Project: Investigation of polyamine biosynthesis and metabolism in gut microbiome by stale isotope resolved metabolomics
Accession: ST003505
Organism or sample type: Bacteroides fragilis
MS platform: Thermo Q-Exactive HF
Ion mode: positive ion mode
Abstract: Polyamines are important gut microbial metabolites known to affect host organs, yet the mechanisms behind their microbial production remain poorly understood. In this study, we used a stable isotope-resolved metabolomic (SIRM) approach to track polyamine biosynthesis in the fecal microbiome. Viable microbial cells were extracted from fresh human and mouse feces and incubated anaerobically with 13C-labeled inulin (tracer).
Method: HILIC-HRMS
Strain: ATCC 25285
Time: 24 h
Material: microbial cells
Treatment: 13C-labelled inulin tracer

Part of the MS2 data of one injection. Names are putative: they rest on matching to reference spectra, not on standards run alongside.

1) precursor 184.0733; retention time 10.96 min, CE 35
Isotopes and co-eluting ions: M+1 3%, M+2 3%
m=184.073 i=100 (precursor), m=86.097 i=34 (C5H12N+ loss of H3PO4), m=125.000 i=33 (C2H6O4P+ loss of C3H9N), m=60.082 i=7 (C3H10N+), m=104.107 i=2 (C5H14NO+ loss of HPO3), m=95.061 i=2, m=98.985 i=2 (H4O4P+ loss of C5H11N), m=110.072 i=2, m=87.100 i=1, m=56.050 i=1 (C3H6N+), m=89.042 i=1, m=70.066 i=1 (C4H8N+), m=138.022 i=1, m=67.057 i=1, m=66.986 i=1, m=75.919 i=1, m=71.074 i=1, m=61.011 i=1, m=59.075 i=1, m=100.011 i=1, m=67.019 i=1, m=61.894 i=1, m=172.051 i=1, m=75.927 i=1
-> The ion is C5H15NO4P+.

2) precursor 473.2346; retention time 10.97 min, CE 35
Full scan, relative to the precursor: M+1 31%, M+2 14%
m=244.166 i=100 (C11H22N3O3+), m=70.066 i=56 (C4H8N+), m=473.236 i=42 (precursor), m=129.102 i=39 (C6H13N2O+), m=147.113 i=27 (C6H15N2O2+), m=84.081 i=22 (C5H10N+), m=226.155 i=20 (C11H20N3O2+), m=86.061 i=19 (C4H8NO+), m=304.869 i=14, m=359.192 i=14, m=230.077 i=13 (C8H12N3O5+), m=185.056 i=13 (C7H9N2O4+), m=157.061 i=10 (C6H9N2O3+), m=358.209 i=10 (C15H28N5O5+), m=130.086 i=8 (C6H12NO2+), m=245.169 i=8, m=456.208 i=6, m=209.128 i=5 (C11H17N2O2+), m=84.045 i=5 (C4H6NO+), m=70.029 i=5 (C3H4NO+), m=115.051 i=5 (C4H7N2O2+), m=115.087 i=5 (C5H11N2O+), m=112.087 i=5 (C5H10N3+), m=189.087 i=4 (C7H13N2O4+), m=86.097 i=4 (C5H12N+), m=110.072 i=4 (C5H8N3+), m=87.056 i=4, m=101.071 i=4
-> C19H33N6O8+; most likely C19H32N6O8 as [M+H]+. No structure assigned.
Chance of each structure for C19H32N6O8 [M+H]+: NCCCCC(NC(=O)C1CCCN1C(=O)C(CC(=O)O)NC(=O)C(N)CC(N)=O)C(=O)O (in silico): 0.13 | NCCCCC(NC(=O)C1CCCN1C(=O)C(CC(N)=O)NC(=O)C(N)CC(=O)O)C(=O)O (in silico): 0.04 | none of these: 0.83

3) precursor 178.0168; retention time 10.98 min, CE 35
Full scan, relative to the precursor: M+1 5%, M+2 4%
m=132.011 i=100 (C4H6NO2S+ loss of CH2O2), m=86.006 i=23 (C3H4NS+ loss of C2H4O4), m=178.017 i=7 (precursor), m=105.001 i=4 (C3H5O2S+ loss of C2H3NO2), m=58.996 i=3, m=86.990 i=3, m=74.024 i=2, m=133.015 i=1, m=89.006 i=1
-> The ion is C5H8NO4S+.

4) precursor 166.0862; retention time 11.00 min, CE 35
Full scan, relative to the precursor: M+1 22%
m=120.081 i=100 (C8H10N+ loss of CH2O2), m=70.066 i=9 (C4H8N+ loss of C5H4O2), m=166.086 i=7 (precursor), m=131.049 i=5 (C9H7O+ loss of H2O + NH3), m=121.085 i=4, m=149.023 i=4, m=125.098 i=3, m=98.883 i=3, m=82.005 i=3
-> The ion is C9H12NO2+. Possibly formed in the source.

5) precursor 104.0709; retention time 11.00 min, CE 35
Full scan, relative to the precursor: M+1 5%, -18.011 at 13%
m=87.045 i=100 (C4H7O2+ loss of NH3), m=86.061 i=30 (C4H8NO+ loss of H2O), m=69.034 i=27 (C4H5O+ loss of H2O + NH3), m=104.071 i=9 (precursor), m=68.050 i=3, m=58.066 i=2, m=57.034 i=2, m=72.991 i=2, m=74.097 i=1
-> C4H10NO2+; most likely C4H9NO2 as [M+H]+. No structure assigned.
Chance of each structure for C4H9NO2 [M+H]+: gamma-Aminobutyric acid, NCCCC(=O)O: 0.41 | none of these: 0.59

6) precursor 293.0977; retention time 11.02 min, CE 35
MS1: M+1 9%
m=160.060 i=100 (C6H10NO4+ from *CCN(CC(=O)O)CC(=O)O), m=132.066 i=68 (C5H10NO3+), m=86.061 i=13 (C4H8NO+), m=204.032 i=13, m=114.055 i=9 (C5H8NO2+), m=88.040 i=6 (C3H6NO2+), m=70.066 i=5, m=293.098 i=5 (precursor), m=102.055 i=4 (C4H8NO2+), m=74.061 i=4 (C3H8NO+), m=84.081 i=4, m=197.103 i=3, m=110.072 i=3, m=247.092 i=3, m=158.026 i=2, m=148.060 i=2, m=60.045 i=2 (C2H6NO+), m=171.076 i=2, m=156.077 i=2, m=133.069 i=2, m=72.081 i=2, m=276.145 i=2, m=248.059 i=2, m=129.102 i=2, m=205.083 i=2, m=76.020 i=1, m=84.045 i=1, m=107.981 i=1
-> C10H16N2O8, seen as [M+H]+. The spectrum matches EDTA, O=C(O)CN(CCN(CC(=O)O)CC(=O)O)CC(=O)O (MSI level 2). Isomers are not excluded.

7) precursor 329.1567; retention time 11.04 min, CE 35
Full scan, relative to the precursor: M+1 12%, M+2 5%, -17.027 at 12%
m=329.157 i=100 (precursor), m=158.092 i=34 (C6H12N3O2+), m=70.066 i=27 (C4H8N+), m=155.045 i=25 (C6H7N2O3+), m=175.119 i=24 (C6H15N4O2+), m=116.071 i=16 (C5H10NO2+), m=112.087 i=12 (C5H10N3+), m=115.087 i=10 (C5H11N2O+), m=195.077 i=9 (C9H11N2O3+), m=312.130 i=8 (C12H18N5O5+ loss of NH3), m=270.108 i=7 (C11H16N3O5+ loss of CH5N3), m=172.072 i=5 (C6H10N3O3+), m=269.125 i=4 (C11H17N4O4+ loss of CH4N2O), m=127.087 i=4 (C6H11N2O+), m=84.081 i=4 (C5H10N+), m=95.061 i=3 (C5H7N2+), m=60.056 i=3, m=129.019 i=3 (C5H5O4+), m=113.035 i=3 (C4H5N2O2+), m=129.102 i=3 (C6H13N2O+), m=130.098 i=3 (C5H12N3O+), m=86.060 i=3 (C4H8NO+), m=113.071 i=2 (C5H9N2O+), m=114.103 i=2 (C5H12N3+), m=153.066 i=2 (C7H9N2O2+), m=287.135 i=2 (C11H19N4O5+ loss of CH2N2), m=140.082 i=2 (C6H10N3O+), m=84.045 i=2 (C4H6NO+)
-> C12H21N6O5+; most likely C12H20N6O5 as [M+H]+. No structure assigned.

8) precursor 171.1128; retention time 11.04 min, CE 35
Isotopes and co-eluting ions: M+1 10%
m=171.113 i=100 (precursor), m=125.107 i=65 (C7H13N2+ loss of CH2O2), m=89.071 i=12 (C3H9N2O+ loss of C5H6O), m=72.045 i=8 (C3H6NO+ loss of C5H9NO), m=98.985 i=5, m=153.102 i=3 (C8H13N2O+ loss of H2O), m=70.066 i=2, m=83.086 i=2, m=154.086 i=2, m=126.092 i=2, m=126.111 i=2, m=114.091 i=1, m=125.000 i=1, m=69.956 i=1, m=124.862 i=1, m=84.081 i=1, m=73.011 i=1, m=108.081 i=1, m=95.934 i=1
-> The ion is C8H15N2O2+.

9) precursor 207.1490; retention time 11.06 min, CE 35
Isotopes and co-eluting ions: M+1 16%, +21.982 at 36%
m=190.123 i=100 (C12H16NO+ loss of NH3), m=109.029 i=69, m=72.081 i=32 (C4H10N+), m=207.149 i=31 (precursor), m=144.012 i=26, m=98.024 i=17, m=91.055 i=15 (C7H7+), m=162.055 i=12, m=81.034 i=12 (C5H5O+), m=120.081 i=9 (C8H10N+ loss of C4H9NO), m=119.016 i=8, m=191.126 i=8, m=190.017 i=8, m=110.071 i=7, m=79.966 i=6, m=67.032 i=6, m=84.081 i=6 (C5H10N+), m=75.998 i=6, m=69.918 i=6, m=172.006 i=6, m=67.001 i=6, m=67.066 i=5, m=75.928 i=5, m=140.041 i=5, m=84.045 i=5 (C4H6NO+), m=194.910 i=5, m=192.055 i=5, m=94.935 i=5
-> C12H19N2O+; most likely C12H18N2O as [M+H]+. No structure assigned. Class: Benzene and substituted derivatives.
Chance of each structure for C12H18N2O [M+H]+: N-(4-aminobutyl)-2-phenylacetamide, NCCCCNC(=O)Cc1ccccc1 (in silico): 0.20 | none of these: 0.80

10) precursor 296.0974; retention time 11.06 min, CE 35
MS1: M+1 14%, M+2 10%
m=162.076 i=100 (C6H12NO4+), m=72.045 i=31 (C3H6NO+), m=60.045 i=19 (C2H6NO+), m=144.065 i=18 (C6H10NO3+), m=84.045 i=18 (C4H6NO+), m=85.029 i=10 (C4H5O2+), m=70.066 i=7 (C4H8N+), m=84.081 i=7 (C5H10N+), m=126.055 i=7 (C6H8NO2+), m=102.055 i=5 (C4H8NO2+), m=127.039 i=5 (C6H7O3+), m=86.061 i=5 (C4H8NO+), m=116.071 i=4 (C5H10NO2+), m=96.045 i=4 (C5H6NO+), m=260.077 i=4 (C10H14NO7+ loss of 2 H2O), m=206.028 i=4, m=97.029 i=4, m=98.061 i=4, m=134.045 i=4, m=163.080 i=3, m=278.086 i=3, m=56.050 i=3, m=158.093 i=3, m=214.071 i=3, m=114.055 i=3, m=88.040 i=3, m=129.102 i=3, m=259.092 i=2
-> C10H18NO9+; most likely C10H17NO9 as [M+H]+. No structure assigned.
Chance of each structure for C10H17NO9 [M+H]+: malyl alpha-glucosaminide, NC1C(OC(CC(=O)O)C(=O)O)OC(CO)C(O)C1O: 0.44 | NC1C(OC(=O)C(O)CC(=O)O)OC(CO)C(O)C1O: 0.07 | none of these: 0.49

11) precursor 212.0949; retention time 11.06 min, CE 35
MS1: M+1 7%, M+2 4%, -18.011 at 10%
m=212.095 i=100 (precursor), m=90.092 i=7 (C4H12NO+), m=123.011 i=7 (C3H7O3S+ loss of C4H11NO), m=168.069 i=4 (C5H14NO3S+ loss of C2H4O), m=72.081 i=3 (C4H10N+), m=53.024 i=1
-> The ion is C7H18NO4S+.

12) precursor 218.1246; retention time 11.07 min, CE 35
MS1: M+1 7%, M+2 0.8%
m=175.119 i=100 (C6H15N4O2+ loss of HNCO), m=218.125 i=30 (precursor), m=201.098 i=20 (C7H13N4O3+ loss of NH3), m=116.071 i=15 (C5H10NO2+), m=158.092 i=12 (C6H12N3O2+ loss of CH4N2O), m=70.066 i=11 (C4H8N+), m=84.081 i=11 (C5H10N+), m=60.056 i=10, m=130.086 i=9, m=159.076 i=7 (C6H11N2O3+ loss of CH5N3), m=130.098 i=7 (C5H12N3O+ loss of C2H4N2O2), m=112.087 i=4, m=113.071 i=3, m=115.087 i=2, m=176.123 i=2, m=157.108 i=2, m=114.055 i=2, m=141.065 i=1, m=173.128 i=1
-> C7H16N5O3+; most likely C7H15N5O3 as [M+H]+. No structure assigned.
Chance of each structure for C7H15N5O3 [M+H]+: NC(=O)NC(CCCN=C(N)N)C(=O)O: 0.49 | none of these: 0.51

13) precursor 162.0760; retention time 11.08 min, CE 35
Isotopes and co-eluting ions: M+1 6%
m=162.076 i=100 (precursor), m=144.066 i=88 (C6H10NO3+ loss of H2O), m=97.029 i=79 (C5H5O2+ loss of CH7NO2), m=89.060 i=49 (C4H9O2+ loss of C2H3NO2), m=115.040 i=35 (C5H7O3+ loss of CH5NO), m=116.033 i=35, m=89.006 i=31, m=98.060 i=29 (C5H8NO+ loss of CH2O2 + H2O), m=57.071 i=27 (C4H9+), m=72.045 i=27 (C3H6NO+ loss of C3H6O3), m=69.034 i=26 (C4H5O+ loss of C2H7NO3), m=84.045 i=25 (C4H6NO+ loss of C2H6O3), m=85.029 i=25 (C4H5O2+ loss of C2H7NO2), m=127.039 i=22 (C6H7O3+ loss of H2O + NH3), m=55.055 i=20 (C4H7+), m=60.045 i=15 (C2H6NO+), m=96.045 i=14 (C5H6NO+ loss of CH6O3), m=70.066 i=13 (C4H8N+ loss of C2H4O4), m=102.055 i=12 (C4H8NO2+ loss of C2H4O2), m=56.050 i=12 (C3H6N+), m=62.080 i=12, m=67.078 i=11, m=61.975 i=11, m=72.884 i=10, m=69.905 i=10, m=62.078 i=9, m=116.070 i=9 (C5H10NO2+ loss of CH2O2), m=135.044 i=9
-> The ion is C6H12NO4+.

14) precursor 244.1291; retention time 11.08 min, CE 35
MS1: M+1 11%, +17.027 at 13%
m=209.092 i=100 (C10H13N2O3+ loss of H2O + NH3), m=227.102 i=82 (C10H15N2O4+ loss of NH3), m=244.129 i=56 (precursor), m=167.081 i=49 (C8H11N2O2+ loss of C2H7NO2), m=226.163 i=42, m=70.066 i=34 (C4H8N+), m=139.087 i=33 (C7H11N2O+), m=84.081 i=32 (C5H10N+), m=129.102 i=20 (C6H13N2O+), m=110.032 i=15, m=198.168 i=11, m=124.076 i=8 (C7H10NO+), m=181.097 i=7 (C9H13N2O2+ loss of CH5NO2), m=113.035 i=7 (C4H5N2O2+), m=147.113 i=7 (C6H15N2O2+ loss of C4H3NO2), m=141.102 i=6 (C7H13N2O+), m=227.166 i=6, m=156.077 i=5 (C6H10N3O2+ loss of C4H8O2), m=142.105 i=5, m=84.045 i=5 (C4H6NO+), m=86.060 i=5 (C4H8NO+), m=112.076 i=4 (C6H10NO+), m=156.009 i=4, m=86.097 i=4, m=110.071 i=4, m=210.095 i=4, m=51.009 i=4, m=170.101 i=3
-> Tentative composition C10H18N3O4+.

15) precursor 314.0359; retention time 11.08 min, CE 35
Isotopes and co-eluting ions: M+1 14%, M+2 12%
m=268.031 i=100 (C8H14NO5S2+ loss of CH2O2), m=176.038 i=91 (C6H10NO3S+), m=73.029 i=44 (C3H5O2+), m=120.066 i=30 (C4H10NO3+), m=314.036 i=29 (precursor), m=250.020 i=28 (C8H12NO4S2+ loss of CH2O2 + H2O), m=130.032 i=28 (C5H8NOS+), m=222.043 i=24 (C7H12NO5S+ loss of C2H4O2S), m=158.027 i=22 (C6H8NO2S+), m=84.081 i=20 (C5H10N+), m=146.027 i=17 (C5H8NO2S+), m=112.022 i=16 (C5H6NS+), m=194.978 i=15 (C5H7O4S2+), m=122.957 i=15 (C2H3O2S2+), m=94.962 i=12 (CH3OS2+), m=70.066 i=12 (C4H8N+), m=74.061 i=12 (C3H8NO+), m=238.020 i=11 (C7H12NO4S2+ loss of C2H4O3), m=100.076 i=10 (C5H10NO+), m=304.873 i=9, m=130.086 i=6 (C6H12NO2+), m=129.102 i=6, m=100.022 i=6 (C4H6NS+), m=193.134 i=6, m=204.759 i=5, m=102.055 i=5 (C4H8NO2+), m=110.071 i=5, m=84.045 i=5 (C4H6NO+)
-> C9H16NO7S2+; most likely C9H15NO7S2 as [M+H]+. No structure assigned.
Chance of each structure for C9H15NO7S2 [M+H]+: CC(O)C(NC(CSSCC(=O)O)C(=O)O)C(=O)O (in silico): 0.09 | O=C(O)CSSCC(NC(CCO)C(=O)O)C(=O)O (in silico): 0.05 | none of these: 0.86

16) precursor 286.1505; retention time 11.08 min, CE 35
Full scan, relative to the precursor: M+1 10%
m=286.151 i=100 (precursor), m=227.102 i=65 (C10H15N2O4+ loss of CH5N3), m=209.092 i=50 (C10H13N2O3+ loss of CH7N3O), m=181.097 i=48 (C9H13N2O2+), m=269.124 i=14 (C11H17N4O4+ loss of NH3), m=70.066 i=11 (C4H8N+), m=208.108 i=9 (C10H14N3O2+ loss of CH6N2O2), m=226.119 i=7 (C10H16N3O3+ loss of CH4N2O), m=139.050 i=6 (C6H7N2O2+), m=251.114 i=5 (C11H15N4O3+ loss of H2O + NH3), m=195.149 i=5, m=84.081 i=5 (C5H10N+), m=84.045 i=4 (C4H6NO+), m=180.113 i=3 (C9H14N3O+), m=129.102 i=3 (C6H13N2O+), m=182.100 i=3, m=244.129 i=2, m=112.087 i=2, m=98.060 i=2, m=69.983 i=2, m=228.106 i=2, m=210.095 i=2, m=241.129 i=2, m=268.140 i=2, m=199.107 i=2, m=60.056 i=2, m=62.071 i=2, m=110.071 i=2
-> C11H20N5O4+; most likely C11H19N5O4 as [M+H]+. No structure assigned.
Chance of each structure for C11H19N5O4 [M+H]+: cyclo(L-arginyl-glutamyl), N=C(N)NCCCC1NC(=O)C(CCC(=O)O)NC1=O: 0.50 | NC(N)=NCCCC(NC(=O)C1CCC(=O)N1)C(=O)O: 0.03 | none of these: 0.47

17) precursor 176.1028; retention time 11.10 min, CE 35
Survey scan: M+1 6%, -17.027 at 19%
m=159.076 i=100 (C6H11N2O3+ loss of NH3), m=113.071 i=59 (C5H9N2O+ loss of CH5NO2), m=70.066 i=49 (C4H8N+), m=116.071 i=19 (C5H10NO2+ from *CCCC(N)C(=O)O), m=115.087 i=15 (C5H11N2O+ loss of CH3NO2), m=114.055 i=12 (C5H8NO2+ loss of CH6N2O), m=60.056 i=9, m=158.027 i=7, m=158.092 i=5, m=112.022 i=4, m=130.098 i=3 (C5H12N3O+ loss of CH2O2), m=126.055 i=3, m=160.080 i=3, m=141.066 i=3 (C6H9N2O2+ loss of H2O + NH3), m=176.103 i=3 (precursor), m=100.040 i=3, m=96.996 i=3, m=130.032 i=3, m=147.022 i=2, m=129.996 i=2, m=71.069 i=2, m=158.951 i=2, m=159.035 i=2, m=112.076 i=2, m=56.050 i=2, m=88.022 i=2, m=78.986 i=2, m=129.048 i=2
-> Level 2: Citrulline | C6H13N3O3 | [M+H]+ | C(=O)(O)C(N)CCCNC(N)=O Isomers are not excluded.

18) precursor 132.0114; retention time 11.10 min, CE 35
m=86.006 i=100 (C3H4NS+ loss of CH2O2), m=132.011 i=30 (precursor), m=86.097 i=26, m=60.045 i=11 (C2H6NO+ loss of C2OS), m=86.061 i=6, m=71.061 i=4, m=90.055 i=4, m=58.996 i=3, m=50.069 i=2, m=62.944 i=2
-> The ion is C4H6NO2S+. Class: Carboxylic acids and derivatives. Possibly formed in the source.

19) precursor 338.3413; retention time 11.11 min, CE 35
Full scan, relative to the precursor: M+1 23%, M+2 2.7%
m=338.341 i=100 (precursor), m=83.086 i=88 (C6H11+), m=97.102 i=85 (C7H13+), m=69.071 i=72 (C5H9+), m=95.086 i=53 (C7H11+), m=57.071 i=52 (C4H9+), m=81.070 i=51 (C6H9+), m=303.304 i=51 (C22H39+ loss of H2O + NH3), m=135.117 i=50 (C10H15+), m=321.315 i=50 (C22H41O+ loss of NH3), m=121.101 i=44 (C9H13+), m=111.117 i=40 (C8H15+), m=114.092 i=38 (C6H12NO+), m=71.086 i=36 (C5H11+), m=109.102 i=34 (C8H13+), m=149.132 i=34 (C11H17+), m=100.076 i=32 (C5H10NO+), m=55.055 i=29 (C4H7+), m=107.086 i=28 (C8H11+), m=111.081 i=26 (C7H11O+), m=128.107 i=25 (C7H14NO+), m=163.148 i=24 (C12H19+), m=85.102 i=24 (C6H13+), m=123.117 i=23 (C9H15+), m=97.065 i=21 (C6H9O+), m=125.096 i=19 (C8H13O+), m=139.112 i=17 (C9H15O+), m=67.055 i=16 (C5H7+)
-> The ion is C22H44NO+.

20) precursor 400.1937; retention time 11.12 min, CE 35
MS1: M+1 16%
m=400.194 i=100 (precursor), m=195.076 i=52 (C9H11N2O3+), m=153.066 i=28 (C7H9N2O2+), m=383.166 i=24, m=329.156 i=21, m=237.098 i=19 (C10H13N4O3+), m=193.133 i=16 (C11H17N2O+), m=70.066 i=15 (C4H8N+), m=212.095 i=15, m=84.081 i=11 (C5H10N+), m=147.076 i=10 (C5H11N2O3+), m=167.994 i=10, m=129.102 i=10 (C6H13N2O+), m=112.087 i=9 (C5H10N3+), m=156.077 i=9 (C6H10N3O2+), m=84.045 i=8 (C4H6NO+), m=86.061 i=8 (C4H8NO+), m=294.120 i=8 (C12H16N5O4+), m=312.131 i=8 (C12H18N5O5+ loss of C3H8N2O), m=160.043 i=7, m=195.086 i=7 (C7H15O6+), m=115.087 i=6 (C5H11N2O+), m=146.027 i=6, m=252.097 i=6 (C9H12N6O3+•), m=102.055 i=6 (C4H8NO2+), m=125.071 i=6 (C6H9N2O+), m=176.037 i=6, m=286.151 i=5 (C11H20N5O4+)
-> The ion is C15H26N7O6+. This ion alone may not settle the call.
